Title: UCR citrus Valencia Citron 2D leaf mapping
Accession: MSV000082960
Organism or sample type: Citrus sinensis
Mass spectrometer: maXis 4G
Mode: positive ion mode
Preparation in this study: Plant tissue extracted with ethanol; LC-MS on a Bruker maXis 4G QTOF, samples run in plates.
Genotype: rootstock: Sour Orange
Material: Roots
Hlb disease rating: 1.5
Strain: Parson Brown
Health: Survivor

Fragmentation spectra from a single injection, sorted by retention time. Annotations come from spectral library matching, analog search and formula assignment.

Scan(SpectrumId="F1", PrecursorMz=369.1177, Z="1+", RtSec=172, ions=[(81.0341,904,"C5H5O+"),(110.0304,575),(147.0446,1521,"C9H7O2+"),(148.0470,562),(152.9840,644),(175.0371,3289),(177.0554,671,"C10H9O3+ loss of C7H12O6"),(207.0641,10000,"C11H11O4+ loss of C6H10O5"),(207.9861,562),(208.0697,521),(229.0879,616),(304.0922,767),(344.0585,479),(344.0823,548),(351.1077,973,"C17H19O8+ loss of H2O"),(352.1115,479),(367.1468,959),(369.1161,2123,"C17H21O9+ precursor")])
Result: C17H21O9+; most likely C17H20O9 as [M+H]+. No structure assigned.

Scan(SpectrumId="F2", PrecursorMz=195.1008, Z="1+", RtSec=173, ions=[(103.0548,872,"C8H7+ loss of C3H8O3"),(105.0677,371),(107.0503,857,"C7H7O+ loss of C4H8O2"),(134.0193,400),(135.0812,1272,"C9H11O+ loss of C2H4O2"),(139.0381,1243,"C7H7O3+ loss of C4H8"),(145.0657,371,"C10H9O+ loss of CH6O2"),(152.0790,400),(154.0613,8101),(155.0640,457),(161.0350,685),(163.0750,5645,"C10H11O2+ loss of CH4O"),(170.0412,1714),(170.9757,386),(179.0362,443),(182.0427,414),(184.0580,471),(195.1018,10000,"C11H15O3+ precursor")])
Result: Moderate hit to 4-Allyl-2,6-dimethoxyphenol, C=CCc1cc(OC)c(O)c(OC)c1; C11H14O3 as [M+H]+. The formula is firmer than the structure.

Scan(SpectrumId="F3", PrecursorMz=407.1326, Z="1+", RtSec=191, ions=[(141.0695,504,"C11H9+"),(147.0432,869,"C9H7O2+"),(175.0439,756),(187.0296,403),(203.0365,542),(234.2131,466),(243.1200,428),(245.0804,10000,"C14H13O4+ loss of C6H10O5"),(246.0834,1523),(270.0944,416),(272.1029,428),(285.0762,491,"C16H13O5+ loss of C4H10O4"),(328.8347,403),(387.1524,529),(388.8542,516),(392.3759,403),(400.1518,441),(407.1328,3589,"C20H23O9+ precursor")])
Result: C20H23O9+; most likely C20H22O9 as [M+H]+. No structure assigned.

Scan(SpectrumId="F4", PrecursorMz=293.1017, Z="1+", RtSec=202, ions=[(131.0047,660),(172.0537,541),(193.0491,1083,"C10H9O4+ loss of C5H8O2"),(205.0485,1472,"C11H9O4+ loss of C4H8O2"),(217.0490,2725,"C12H9O4+ loss of C3H8O2"),(221.0442,3250,"C11H9O5+ loss of C4H8O"),(227.0241,508),(233.0788,10000,"C13H13O4+ loss of C2H4O2"),(234.0822,1709),(235.0838,795),(251.0689,1810),(252.0778,795),(257.0823,660,"C15H13O4+ loss of 2 H2O"),(269.0753,1658),(275.0895,1642,"C15H15O5+ loss of H2O"),(276.1035,677),(291.1525,728),(293.1022,9917,"C15H17O6+ precursor")])
Result: C15H17O6+; most likely C15H16O6 as [M+H]+. No structure assigned. Class: Coumarins and derivatives.
Chance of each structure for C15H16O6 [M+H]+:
Grandmarin, COc1cc2c(c3oc(=O)ccc13)C(O)C(O)C(C)(C)O2 32%
not listed 68%

Scan(SpectrumId="F5", PrecursorMz=436.1231, Z="1+", RtSec=209, ions=[(105.0331,529,"C7H5O+"),(231.0533,911),(274.0705,10000,"C14H12NO5+ loss of C6H10O5"),(275.0735,1689),(436.1258,4661,"C20H22NO10+ precursor")])
Result: C20H22NO10+; most likely C20H21NO10 as [M+H]+. No structure assigned.
